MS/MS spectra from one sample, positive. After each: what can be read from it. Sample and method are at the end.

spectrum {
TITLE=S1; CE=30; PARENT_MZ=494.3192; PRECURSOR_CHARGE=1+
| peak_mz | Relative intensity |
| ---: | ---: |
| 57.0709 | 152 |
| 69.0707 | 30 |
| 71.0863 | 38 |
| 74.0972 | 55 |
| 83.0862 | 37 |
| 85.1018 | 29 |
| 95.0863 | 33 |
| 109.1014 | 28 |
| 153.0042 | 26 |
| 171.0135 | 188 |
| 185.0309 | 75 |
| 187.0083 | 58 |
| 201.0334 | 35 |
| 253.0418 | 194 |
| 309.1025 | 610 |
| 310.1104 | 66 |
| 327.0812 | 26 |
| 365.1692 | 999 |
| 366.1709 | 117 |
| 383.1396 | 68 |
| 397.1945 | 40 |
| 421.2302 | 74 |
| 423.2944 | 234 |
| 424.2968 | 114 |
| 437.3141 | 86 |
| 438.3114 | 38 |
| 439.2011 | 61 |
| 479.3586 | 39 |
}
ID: Unknown. RT = 17.8 min

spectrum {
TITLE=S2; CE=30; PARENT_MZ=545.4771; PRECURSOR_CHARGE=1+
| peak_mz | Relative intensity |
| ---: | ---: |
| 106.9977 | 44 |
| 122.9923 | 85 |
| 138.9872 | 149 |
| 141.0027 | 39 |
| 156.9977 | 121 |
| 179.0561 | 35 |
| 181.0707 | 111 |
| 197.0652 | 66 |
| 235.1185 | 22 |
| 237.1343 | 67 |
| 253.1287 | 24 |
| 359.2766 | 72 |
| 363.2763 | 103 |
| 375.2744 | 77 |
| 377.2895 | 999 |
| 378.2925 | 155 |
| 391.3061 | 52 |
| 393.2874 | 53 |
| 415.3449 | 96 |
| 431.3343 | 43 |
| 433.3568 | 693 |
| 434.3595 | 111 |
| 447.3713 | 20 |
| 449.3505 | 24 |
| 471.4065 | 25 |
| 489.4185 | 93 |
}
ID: Not annotated. RT = 17.9 min

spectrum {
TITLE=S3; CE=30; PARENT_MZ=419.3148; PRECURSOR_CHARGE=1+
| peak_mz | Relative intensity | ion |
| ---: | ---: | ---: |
| 57.0709 | 229 | C4H9+ |
| 71.0863 | 456 | C5H11+ |
| 85.1018 | 239 | C6H13+ |
| 107.0491 | 68 | C7H7O+ |
| 149.0233 | 999 | C8H5O3+ |
| 150.0274 | 45 |  |
| 185.0310 | 28 |  |
}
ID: Formula only (level 4): C26H42O4, [M+H]+. RT = 17.9 min

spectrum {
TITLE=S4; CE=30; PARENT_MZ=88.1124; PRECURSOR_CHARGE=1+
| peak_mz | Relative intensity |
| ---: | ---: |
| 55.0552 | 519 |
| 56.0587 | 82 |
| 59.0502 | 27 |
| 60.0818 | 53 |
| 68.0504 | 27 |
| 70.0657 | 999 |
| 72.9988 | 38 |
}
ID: No annotation. RT = 17.9 min

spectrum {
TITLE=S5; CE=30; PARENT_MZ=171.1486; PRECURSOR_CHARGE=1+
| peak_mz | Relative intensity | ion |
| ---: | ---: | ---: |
| 55.0552 | 11 |  |
| 69.0707 | 13 |  |
| 70.9428 | 35 |  |
| 72.0453 | 155 | C3H6NO+ |
| 73.0402 | 12 |  |
| 83.0863 | 44 | C6H11+ |
| 88.9530 | 13 |  |
| 89.0717 | 429 | C3H9N2O+ |
| 92.0497 | 23 | C6H6N+ |
| 93.0581 | 15 |  |
| 95.9736 | 10 |  |
| 108.9416 | 13 |  |
| 110.9567 | 32 |  |
| 111.0810 | 14 |  |
| 111.9691 | 87 |  |
| 112.9658 | 19 |  |
| 125.9838 | 14 |  |
| 129.9794 | 17 |  |
| 139.9633 | 44 |  |
| 153.1281 | 11 |  |
| 157.0180 | 115 |  |
| 158.0173 | 61 |  |
| 171.1494 | 999 | C9H19N2O+ (precursor) |
}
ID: Likely formula C9H18N2O ([M+H]+, ion C9H19N2O+). Confidence 0.97. RT = 17.9 min.
Possible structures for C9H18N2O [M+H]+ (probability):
- 3-Cyclohexyl-1,1-dimethylurea, CN(C)C(=O)NC1CCCCC1, p=24%
- something else, p=76%

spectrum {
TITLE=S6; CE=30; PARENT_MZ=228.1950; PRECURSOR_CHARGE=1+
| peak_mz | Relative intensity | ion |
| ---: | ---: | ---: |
| 55.0552 | 118 | C4H7+ |
| 67.0553 | 212 | C5H7+ |
| 69.0708 | 227 | C5H9+ |
| 71.0499 | 77 | C4H7O+ |
| 73.0404 | 104 |  |
| 81.0708 | 376 | C6H9+ |
| 83.0862 | 530 | C6H11+ |
| 85.0654 | 80 | C5H9O+ |
| 93.0708 | 89 | C7H9+ |
| 95.0863 | 999 | C7H11+ |
| 97.1018 | 407 | C7H13+ |
| 107.0859 | 81 | C8H11+ |
| 109.1014 | 784 | C8H13+ |
| 111.0811 | 170 | C7H11O+ |
| 119.0853 | 181 | C9H11+ |
| 121.1010 | 87 | C9H13+ |
| 123.1168 | 105 | C9H15+ |
| 133.1012 | 221 | C10H13+ |
| 135.1174 | 91 | C10H15+ |
| 137.0965 | 131 |  |
| 147.1176 | 128 | C11H15+ |
| 151.1487 | 140 | C11H19+ |
| 175.1490 | 737 | C13H19+ |
| 185.0308 | 177 |  |
| 193.1595 | 311 | C13H21O+ |
| 210.1854 | 92 | C13H24NO+ |
| 211.1688 | 81 |  |
| 215.0396 | 256 |  |
}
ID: The ion is C13H26NO2+. Likely class: Fatty Acyls. Confidence 1.00. RT = 18.0 min

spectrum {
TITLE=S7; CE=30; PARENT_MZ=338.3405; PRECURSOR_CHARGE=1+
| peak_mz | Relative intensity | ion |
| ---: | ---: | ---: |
| 55.0551 | 170 |  |
| 57.0709 | 883 | C4H9+ |
| 67.0551 | 165 | C5H7+ |
| 69.0706 | 647 | C5H9+ |
| 71.0862 | 782 | C5H11+ |
| 75.0270 | 273 |  |
| 81.0706 | 493 | C6H9+ |
| 83.0861 | 999 | C6H11+ |
| 85.1017 | 437 | C6H13+ |
| 95.0862 | 519 | C7H11+ |
| 97.1016 | 901 | C7H13+ |
| 100.0759 | 266 | C5H10NO+ |
| 107.0858 | 169 | C8H11+ |
| 109.1013 | 439 | C8H13+ |
| 111.1174 | 566 | C8H15+ |
| 114.0921 | 325 | C6H12NO+ |
| 121.1009 | 324 | C9H13+ |
| 123.1177 | 254 | C9H15+ |
| 125.0965 | 221 | C8H13O+ |
| 128.1075 | 228 | C7H14NO+ |
| 135.1173 | 449 | C10H15+ |
| 139.1111 | 170 |  |
| 142.1222 | 163 | C8H16NO+ |
| 149.1334 | 341 | C11H17+ |
| 163.1481 | 201 | C12H19+ |
| 303.3032 | 387 |  |
| 321.3174 | 330 | C22H41O+ |
| 338.3435 | 556 | C22H44NO+ (precursor) |
}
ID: [M+H]+ of FA 22:1 amide, C22H43NO; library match, given at the level the spectrum supports. The chain is known only by its carbons and double bonds. RT = 18.0 min

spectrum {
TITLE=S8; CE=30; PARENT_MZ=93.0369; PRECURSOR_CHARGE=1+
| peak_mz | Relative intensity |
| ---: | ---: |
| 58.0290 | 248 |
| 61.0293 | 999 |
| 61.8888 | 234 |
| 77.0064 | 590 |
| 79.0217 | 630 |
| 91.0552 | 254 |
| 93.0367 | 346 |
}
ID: Unknown. RT = 18.0 min

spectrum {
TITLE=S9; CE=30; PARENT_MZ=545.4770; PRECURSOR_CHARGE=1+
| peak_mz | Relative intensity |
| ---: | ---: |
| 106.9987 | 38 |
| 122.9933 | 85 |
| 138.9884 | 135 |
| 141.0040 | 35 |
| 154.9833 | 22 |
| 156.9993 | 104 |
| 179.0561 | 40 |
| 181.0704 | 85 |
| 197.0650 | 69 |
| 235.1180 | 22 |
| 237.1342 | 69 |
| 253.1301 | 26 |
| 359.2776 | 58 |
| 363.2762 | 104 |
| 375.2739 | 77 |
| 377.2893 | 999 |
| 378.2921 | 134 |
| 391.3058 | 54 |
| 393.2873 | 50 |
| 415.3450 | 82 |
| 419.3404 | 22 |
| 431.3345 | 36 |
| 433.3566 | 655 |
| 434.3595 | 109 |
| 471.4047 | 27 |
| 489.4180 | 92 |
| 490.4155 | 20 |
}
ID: Unassigned. RT = 18.0 min

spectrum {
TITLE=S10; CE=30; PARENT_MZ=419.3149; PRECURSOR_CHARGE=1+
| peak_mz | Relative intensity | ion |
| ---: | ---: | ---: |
| 57.0709 | 275 | C4H9+ |
| 71.0863 | 545 | C5H11+ |
| 85.1018 | 305 | C6H13+ |
| 107.0491 | 207 | C7H7O+ |
| 149.0232 | 999 | C8H5O3+ |
| 150.0271 | 40 |  |
| 171.0136 | 31 |  |
| 185.0306 | 119 |  |
}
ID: Ion C26H43O4+; neutral C26H42O4, RDBE 6; structure open. RT = 18.1 min

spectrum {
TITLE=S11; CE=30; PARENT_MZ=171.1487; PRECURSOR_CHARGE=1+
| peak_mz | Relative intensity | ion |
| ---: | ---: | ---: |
| 55.0552 | 12 |  |
| 69.0707 | 11 |  |
| 70.9427 | 38 |  |
| 72.0452 | 172 | C3H6NO+ |
| 83.0861 | 36 | C6H11+ |
| 88.9530 | 14 |  |
| 89.0716 | 424 | C3H9N2O+ |
| 92.0502 | 20 | C6H6N+ |
| 93.0577 | 21 |  |
| 95.9736 | 9 |  |
| 108.9416 | 14 |  |
| 110.9563 | 34 |  |
| 111.0811 | 17 |  |
| 111.9691 | 81 |  |
| 112.9658 | 19 |  |
| 125.9838 | 12 |  |
| 129.9787 | 16 |  |
| 139.9633 | 50 |  |
| 157.0179 | 105 |  |
| 158.0172 | 61 |  |
| 171.1494 | 999 | C9H19N2O+ (precursor) |
}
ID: Likely formula C9H18N2O ([M+H]+, ion C9H19N2O+). Confidence 0.97. RT = 18.1 min.
Possible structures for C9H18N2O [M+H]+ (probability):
- 3-Cyclohexyl-1,1-dimethylurea, CN(C)C(=O)NC1CCCCC1, p=25%
- something else, p=75%

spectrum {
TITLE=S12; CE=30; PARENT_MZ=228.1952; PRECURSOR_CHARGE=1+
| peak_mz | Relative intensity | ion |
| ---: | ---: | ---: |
| 55.0551 | 109 | C4H7+ |
| 67.0552 | 235 | C5H7+ |
| 69.0707 | 290 | C5H9+ |
| 71.0500 | 111 | C4H7O+ |
| 73.0403 | 100 |  |
| 81.0707 | 429 | C6H9+ |
| 83.0862 | 557 | C6H11+ |
| 85.0653 | 105 | C5H9O+ |
| 93.0706 | 122 | C7H9+ |
| 95.0862 | 999 | C7H11+ |
| 97.1017 | 452 | C7H13+ |
| 107.0858 | 108 | C8H11+ |
| 109.1014 | 804 | C8H13+ |
| 111.0810 | 166 | C7H11O+ |
| 119.0852 | 185 | C9H11+ |
| 121.1011 | 92 | C9H13+ |
| 123.1166 | 168 | C9H15+ |
| 133.1010 | 214 | C10H13+ |
| 135.1178 | 91 | C10H15+ |
| 137.0962 | 168 |  |
| 147.1173 | 109 | C11H15+ |
| 151.1488 | 186 | C11H19+ |
| 175.1488 | 852 | C13H19+ |
| 185.0301 | 206 |  |
| 193.1593 | 286 | C13H21O+ |
| 210.1847 | 100 |  |
| 211.1688 | 88 |  |
| 215.0399 | 297 |  |
}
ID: The ion is C13H26NO2+. Likely class: Fatty Acyls. Confidence 1.00. RT = 18.2 min

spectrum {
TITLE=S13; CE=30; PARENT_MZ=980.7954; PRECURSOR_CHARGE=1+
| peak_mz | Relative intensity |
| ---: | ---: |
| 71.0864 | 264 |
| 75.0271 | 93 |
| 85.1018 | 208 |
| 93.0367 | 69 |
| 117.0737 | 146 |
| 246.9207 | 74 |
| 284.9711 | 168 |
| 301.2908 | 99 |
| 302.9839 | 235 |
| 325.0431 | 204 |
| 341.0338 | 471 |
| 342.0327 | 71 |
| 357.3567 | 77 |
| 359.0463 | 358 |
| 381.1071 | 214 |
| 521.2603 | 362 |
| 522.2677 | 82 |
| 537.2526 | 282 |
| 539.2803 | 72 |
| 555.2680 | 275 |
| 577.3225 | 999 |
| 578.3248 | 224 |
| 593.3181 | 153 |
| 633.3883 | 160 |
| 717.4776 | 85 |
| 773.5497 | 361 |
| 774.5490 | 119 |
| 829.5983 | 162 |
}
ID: Unassigned. RT = 18.3 min

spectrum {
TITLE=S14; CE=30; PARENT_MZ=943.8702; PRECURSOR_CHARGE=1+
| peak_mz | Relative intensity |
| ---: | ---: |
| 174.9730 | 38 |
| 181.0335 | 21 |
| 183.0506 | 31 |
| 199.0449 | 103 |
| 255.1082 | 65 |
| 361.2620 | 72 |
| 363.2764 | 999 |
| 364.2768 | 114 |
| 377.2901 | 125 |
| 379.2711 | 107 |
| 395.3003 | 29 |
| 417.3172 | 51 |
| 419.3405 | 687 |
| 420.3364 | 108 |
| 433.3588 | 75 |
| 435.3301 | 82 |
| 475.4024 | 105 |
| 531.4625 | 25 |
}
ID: Unknown. RT = 18.3 min

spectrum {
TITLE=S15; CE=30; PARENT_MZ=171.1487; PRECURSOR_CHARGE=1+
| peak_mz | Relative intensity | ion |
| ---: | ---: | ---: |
| 55.0552 | 9 |  |
| 70.9427 | 43 |  |
| 72.0452 | 175 | C3H6NO+ |
| 83.0861 | 41 | C6H11+ |
| 88.9530 | 13 |  |
| 89.0717 | 434 | C3H9N2O+ |
| 92.0498 | 20 | C6H6N+ |
| 93.0579 | 21 |  |
| 95.9736 | 9 |  |
| 110.9566 | 25 |  |
| 111.0810 | 14 |  |
| 111.9690 | 70 |  |
| 112.9658 | 21 |  |
| 125.9838 | 11 |  |
| 129.9792 | 12 |  |
| 139.9633 | 44 |  |
| 157.0181 | 94 |  |
| 158.0173 | 45 |  |
| 171.1495 | 999 | C9H19N2O+ (precursor) |
}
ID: Likely formula C9H18N2O ([M+H]+, ion C9H19N2O+). Confidence 0.97. RT = 18.3 min.
Possible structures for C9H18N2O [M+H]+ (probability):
- 3-Cyclohexyl-1,1-dimethylurea, CN(C)C(=O)NC1CCCCC1, p=25%
- something else, p=75%

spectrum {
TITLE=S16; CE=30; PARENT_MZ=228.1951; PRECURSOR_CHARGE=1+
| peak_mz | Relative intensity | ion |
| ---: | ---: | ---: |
| 55.0552 | 113 | C4H7+ |
| 67.0552 | 209 | C5H7+ |
| 69.0706 | 240 | C5H9+ |
| 71.0499 | 103 | C4H7O+ |
| 81.0707 | 369 | C6H9+ |
| 83.0862 | 479 | C6H11+ |
| 85.0655 | 103 | C5H9O+ |
| 93.0708 | 105 | C7H9+ |
| 95.0862 | 999 | C7H11+ |
| 97.1017 | 351 | C7H13+ |
| 105.0706 | 64 | C8H9+ |
| 107.0857 | 89 | C8H11+ |
| 109.1013 | 651 | C8H13+ |
| 111.0808 | 152 | C7H11O+ |
| 119.0863 | 134 | C9H11+ |
| 121.1011 | 91 | C9H13+ |
| 123.1170 | 120 | C9H15+ |
| 133.1009 | 215 | C10H13+ |
| 135.1176 | 94 | C10H15+ |
| 137.0960 | 120 |  |
| 147.1178 | 123 | C11H15+ |
| 149.1320 | 75 | C11H17+ |
| 151.1486 | 142 | C11H19+ |
| 175.1487 | 704 | C13H19+ |
| 185.0303 | 140 |  |
| 193.1592 | 296 | C13H21O+ |
| 211.1678 | 92 |  |
| 215.0393 | 239 |  |
}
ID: The ion is C13H26NO2+. Likely class: Fatty Acyls. Confidence 1.00. RT = 18.3 min

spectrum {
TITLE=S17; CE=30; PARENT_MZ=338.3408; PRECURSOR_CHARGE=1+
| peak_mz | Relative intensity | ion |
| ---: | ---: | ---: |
| 55.0552 | 165 | C4H7+ |
| 57.0709 | 948 | C4H9+ |
| 59.0321 | 166 |  |
| 61.0112 | 172 |  |
| 69.0707 | 637 | C5H9+ |
| 71.0863 | 799 | C5H11+ |
| 75.0271 | 284 |  |
| 81.0707 | 445 | C6H9+ |
| 83.0862 | 920 | C6H11+ |
| 85.1018 | 526 | C6H13+ |
| 93.0376 | 179 |  |
| 95.0862 | 590 | C7H11+ |
| 97.1017 | 999 | C7H13+ |
| 100.0760 | 247 | C5H10NO+ |
| 109.1014 | 398 | C8H13+ |
| 111.1175 | 546 | C8H15+ |
| 114.0922 | 343 | C6H12NO+ |
| 117.0736 | 207 |  |
| 121.1010 | 310 | C9H13+ |
| 123.1165 | 209 | C9H15+ |
| 125.0965 | 232 | C8H13O+ |
| 128.1077 | 237 | C7H14NO+ |
| 135.1173 | 460 | C10H15+ |
| 149.1318 | 331 |  |
| 163.1483 | 199 | C12H19+ |
| 303.3037 | 460 |  |
| 321.3175 | 344 | C22H41O+ |
| 338.3434 | 539 | C22H44NO+ (precursor) |
}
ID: C22H43NO, seen as [M+H]+: FA 22:1 amide. Belongs to fatty acid amide. RT = 18.4 min

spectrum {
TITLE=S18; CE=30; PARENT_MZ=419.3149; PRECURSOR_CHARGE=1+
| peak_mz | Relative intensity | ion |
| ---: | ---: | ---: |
| 57.0709 | 385 | C4H9+ |
| 71.0863 | 763 | C5H11+ |
| 72.0899 | 22 |  |
| 85.1018 | 416 | C6H13+ |
| 107.0491 | 130 | C7H7O+ |
| 149.0233 | 999 | C8H5O3+ |
| 150.0273 | 47 |  |
| 167.0331 | 22 |  |
| 185.0306 | 62 |  |
}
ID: Formula only (level 4): ion C26H43O4+; adduct uncertain. RT = 18.4 min

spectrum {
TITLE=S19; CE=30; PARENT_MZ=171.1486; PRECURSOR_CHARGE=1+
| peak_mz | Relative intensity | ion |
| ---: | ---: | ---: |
| 55.0552 | 11 |  |
| 69.0707 | 9 |  |
| 70.9427 | 39 |  |
| 72.0452 | 171 | C3H6NO+ |
| 74.9316 | 12 |  |
| 83.0861 | 40 | C6H11+ |
| 88.9527 | 15 |  |
| 89.0716 | 428 | C3H9N2O+ |
| 92.0497 | 21 | C6H6N+ |
| 93.0578 | 20 |  |
| 95.9736 | 12 |  |
| 110.9567 | 21 |  |
| 111.9691 | 66 |  |
| 112.9659 | 19 |  |
| 125.9838 | 10 |  |
| 129.9785 | 13 |  |
| 139.9633 | 37 |  |
| 157.0179 | 94 |  |
| 158.0172 | 55 |  |
| 171.1493 | 999 | C9H19N2O+ (precursor) |
}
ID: Likely formula C9H18N2O ([M+H]+, ion C9H19N2O+). Confidence 0.98. RT = 18.5 min.
Possible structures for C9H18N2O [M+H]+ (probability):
- 3-Cyclohexyl-1,1-dimethylurea, CN(C)C(=O)NC1CCCCC1, p=25%
- something else, p=75%

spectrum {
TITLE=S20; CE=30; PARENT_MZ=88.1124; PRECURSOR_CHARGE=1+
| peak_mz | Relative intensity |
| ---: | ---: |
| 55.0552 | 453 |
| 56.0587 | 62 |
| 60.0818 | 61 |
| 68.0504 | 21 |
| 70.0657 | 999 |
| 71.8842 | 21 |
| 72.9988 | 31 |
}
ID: No confident match or formula. RT = 18.5 min

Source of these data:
Organism: Homo sapiens
Instrument: Agilent 6545 QTOF
Sample metadata: strain: MDA-MB-231; genotype: KDM2B knockdown (shKDM2B); material: breast cancer cells; extract: 80% methanol; chromatography: Reversed phase; Agilent InfityLab Poroshell 120 SB-C18 (100 x 2.1mm, 2.7um)
Data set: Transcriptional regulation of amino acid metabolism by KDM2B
